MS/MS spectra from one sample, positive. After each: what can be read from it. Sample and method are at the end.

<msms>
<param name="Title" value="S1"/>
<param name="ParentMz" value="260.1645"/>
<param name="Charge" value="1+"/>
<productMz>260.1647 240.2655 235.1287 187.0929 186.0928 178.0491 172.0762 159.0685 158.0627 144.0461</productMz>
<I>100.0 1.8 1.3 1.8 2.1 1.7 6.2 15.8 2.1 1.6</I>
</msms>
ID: C16H22NO2+; most likely C16H21NO2 as [M+H]+. No structure assigned. It comes off at 291 s.
Candidates for C16H21NO2 [M+H]+, with the chance of each: 2-(7-hydroxyheptyl)-1H-quinolin-4-one, O=c1cc(CCCCCCCO)[nH]c2ccccc12: 0.38; not listed: 0.62

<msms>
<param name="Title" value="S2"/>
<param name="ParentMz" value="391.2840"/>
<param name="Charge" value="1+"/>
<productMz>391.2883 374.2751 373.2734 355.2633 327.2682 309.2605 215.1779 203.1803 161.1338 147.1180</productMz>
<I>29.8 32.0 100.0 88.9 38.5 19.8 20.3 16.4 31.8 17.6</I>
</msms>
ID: Fragments: 373.2734 C24H37O3+, 355.2633 C24H35O2+. Composition C24H39O4+; not identified further. Likely class: Steroids and steroid derivatives. It comes off at 300 s.

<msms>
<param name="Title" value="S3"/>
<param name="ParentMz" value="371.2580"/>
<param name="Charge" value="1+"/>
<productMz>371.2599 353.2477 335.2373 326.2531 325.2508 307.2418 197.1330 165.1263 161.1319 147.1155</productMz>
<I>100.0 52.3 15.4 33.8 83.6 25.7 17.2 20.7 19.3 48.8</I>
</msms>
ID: Main product ions: 353.2477 C24H33O2+, 325.2508 C23H33O+. Composition C24H35O3+; not identified further. It comes off at 314 s.

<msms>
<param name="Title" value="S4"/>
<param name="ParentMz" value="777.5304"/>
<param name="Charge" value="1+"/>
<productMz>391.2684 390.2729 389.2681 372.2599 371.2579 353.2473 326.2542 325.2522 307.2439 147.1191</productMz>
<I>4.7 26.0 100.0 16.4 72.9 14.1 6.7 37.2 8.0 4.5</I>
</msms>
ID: Peaks explained: 389.2681 C24H37O4+, 371.2579 C24H35O3+, 353.2473 C24H33O2+, 325.2522 C23H33O+. Composition C48H73O8+; not identified further. Likely class: Steroids and steroid derivatives. It comes off at 316 s.

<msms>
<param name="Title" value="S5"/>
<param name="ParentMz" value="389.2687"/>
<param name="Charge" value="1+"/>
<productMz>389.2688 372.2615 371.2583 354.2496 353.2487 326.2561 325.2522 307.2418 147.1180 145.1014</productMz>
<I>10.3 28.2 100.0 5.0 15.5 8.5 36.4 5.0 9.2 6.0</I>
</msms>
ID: Main product ions: 371.2583 C24H35O3+, 353.2487 C24H33O2+, 325.2522 C23H33O+. Composition C24H37O4+; not identified further. It comes off at 316 s.

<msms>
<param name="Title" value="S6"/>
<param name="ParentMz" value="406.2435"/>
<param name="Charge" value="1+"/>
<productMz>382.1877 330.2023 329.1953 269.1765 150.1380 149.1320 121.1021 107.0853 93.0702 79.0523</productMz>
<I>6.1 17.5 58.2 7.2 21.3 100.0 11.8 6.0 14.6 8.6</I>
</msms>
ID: Peaks explained: 329.1953 C17H29O6+, 149.1320 C11H17+, 93.0702 C7H9+. C19H36NO8+; most likely C19H32O8 as [M+NH4]+. No structure assigned. It comes off at 320 s.

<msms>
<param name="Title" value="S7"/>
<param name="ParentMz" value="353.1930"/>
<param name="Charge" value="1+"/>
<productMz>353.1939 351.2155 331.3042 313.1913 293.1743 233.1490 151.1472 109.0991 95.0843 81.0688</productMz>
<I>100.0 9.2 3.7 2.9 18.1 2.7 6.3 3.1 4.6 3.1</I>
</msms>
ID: Main product ions: 293.1743 C17H25O4+, 151.1472 C11H19+. Composition C17H30NaO6+; not identified further. It comes off at 339 s.

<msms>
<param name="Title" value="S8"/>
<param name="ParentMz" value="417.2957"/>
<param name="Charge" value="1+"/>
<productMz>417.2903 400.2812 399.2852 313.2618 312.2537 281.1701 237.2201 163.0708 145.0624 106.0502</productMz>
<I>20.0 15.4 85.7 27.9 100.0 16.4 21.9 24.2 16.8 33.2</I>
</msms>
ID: C21H41N2O6+; most likely C21H40N2O6 as [M+H]+. No structure assigned. It comes off at 344 s.
Candidates for C21H40N2O6 [M+H]+, with the chance of each: CCCCCCCCCCCCCC(O)CC(=O)NCC(=O)NC(CO)C(=O)O (in silico): 0.20; CC(C)CCCCCCCCCCC(O)CC(=O)NCC(=O)NC(CO)C(=O)O (in silico): 0.04; not listed: 0.76

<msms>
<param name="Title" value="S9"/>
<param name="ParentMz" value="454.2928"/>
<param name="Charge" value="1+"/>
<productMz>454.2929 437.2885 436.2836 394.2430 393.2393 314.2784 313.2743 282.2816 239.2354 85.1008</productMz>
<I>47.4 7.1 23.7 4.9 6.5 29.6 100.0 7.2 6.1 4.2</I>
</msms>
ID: Fragment formulas: 436.2836 C21H43NO6P+, 393.2393 C19H38O6P+, 313.2743 C19H37O3+, 239.2354 C16H31O+, 85.1008 C6H13+. LPE 16:0, C21H44NO7P, [M+H]+; lysophosphatidylethanolamine by its class-specific fragments. It comes off at 353 s.

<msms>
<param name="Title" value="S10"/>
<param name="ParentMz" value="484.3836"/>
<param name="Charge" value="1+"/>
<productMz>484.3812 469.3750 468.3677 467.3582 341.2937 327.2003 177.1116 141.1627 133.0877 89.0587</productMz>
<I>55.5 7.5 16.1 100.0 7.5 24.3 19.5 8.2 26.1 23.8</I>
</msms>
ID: Assigned ions: 467.3582 C24H51O8+, 327.2003 C14H31O8+, 177.1116 C8H17O4+, 141.1627 C10H21+, 89.0587 C4H9O2+. Composition C24H54NO8+; not identified further. It comes off at 357 s.

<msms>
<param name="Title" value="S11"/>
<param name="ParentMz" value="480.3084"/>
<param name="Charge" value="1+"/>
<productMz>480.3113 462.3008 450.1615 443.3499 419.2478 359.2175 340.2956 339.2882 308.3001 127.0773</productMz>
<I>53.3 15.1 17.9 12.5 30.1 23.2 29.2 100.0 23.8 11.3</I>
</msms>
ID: LPE 18:1, C23H46NO7P, [M+H]+; lysophosphatidylethanolamine by its class-specific fragments. It comes off at 364 s.

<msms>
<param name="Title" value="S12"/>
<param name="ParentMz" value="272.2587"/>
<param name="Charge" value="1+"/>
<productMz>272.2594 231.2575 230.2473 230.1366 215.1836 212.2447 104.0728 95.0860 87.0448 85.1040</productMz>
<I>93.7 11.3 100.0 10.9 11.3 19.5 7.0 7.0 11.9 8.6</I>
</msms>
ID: Fragment formulas: 230.2473 C14H32NO+, 95.0860 C7H11+, 87.0448 C4H7O2+. Composition C16H34NO2+; not identified further. It comes off at 365 s.
Candidates, with the chance of each: Dodecyl methacrylate, C=C(C)C(=O)OCCCCCCCCCCCC as [M+NH4]+: 0.19; 2-(Dodecyldimethylammonio)acetate, CCCCCCCCCCCC[N+](C)(C)CC(=O)[O-] as [M+H]+: 0.13; N-dodecyl-N-(2-hydroxyethyl)acetamide, CCCCCCCCCCCCN(CCO)C(C)=O as [M+H]+: 0.11; not listed: 0.57

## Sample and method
Species: Homo sapiens
Instrument: maXis
Study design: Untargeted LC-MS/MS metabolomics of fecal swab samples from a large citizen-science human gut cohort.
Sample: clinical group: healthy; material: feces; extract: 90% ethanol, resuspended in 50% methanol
Title: AmericanGut3K dataset
